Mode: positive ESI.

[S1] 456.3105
m=81.034;h=5 = C5H5O+
m=94.065;h=15 = C6H8N+
m=96.081;h=100 = C6H10N+
m=133.101;h=4
m=150.128;h=4 = C10H16N+
m=179.107;h=7 = C11H15O2+
m=197.117;h=5 = C11H17O3+
m=260.202;h=4 = C17H26NO+
m=438.260;h=5
m=456.312;h=59 = C28H42NO4+ precursor
Composition C28H42NO4+; not identified further. Observed at 9.6 min.

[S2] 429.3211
m=81.070;h=86 = C6H9+
m=85.101;h=65 = C6H13+
m=93.070;h=65 = C7H9+
m=95.086;h=100 = C7H11+
m=105.070;h=46 = C8H9+
m=107.086;h=90 = C8H11+
m=109.101;h=91 = C8H13+
m=119.086;h=52 = C9H11+
m=121.101;h=67
m=123.117;h=40 = C9H15+
m=133.101;h=55
m=135.117;h=62 = C10H15+
m=145.101;h=44
m=147.117;h=53 = C11H15+
m=149.133;h=54 = C11H17+
m=159.117;h=49 = C12H15+
m=161.133;h=44 = C12H17+
m=375.292;h=42
Ion C24H45O6+; neutral C24H44O6, RDBE 3; structure open. Observed at 9.6 min.

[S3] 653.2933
m=329.172;h=3 = C18H26NaO4+
m=421.198;h=14 = C24H30NaO5+
m=491.240;h=6 = C28H36NaO6+
m=531.272;h=76 = C31H40NaO6+
m=549.282;h=58 = C31H42NaO7+
m=635.279;h=10
m=653.293;h=100 = C34H46NaO11+ precursor
Ion C34H46NaO11+, likely [M+Na]+ of C34H46O11; structure open. Observed at 9.6 min.

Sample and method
Source given for the study: environmental samples
Mass spectrometer: Q Exactive
Sample: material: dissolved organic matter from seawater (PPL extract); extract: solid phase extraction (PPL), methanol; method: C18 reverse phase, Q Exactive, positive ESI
Study: Lab ETNP 2017 and 2018
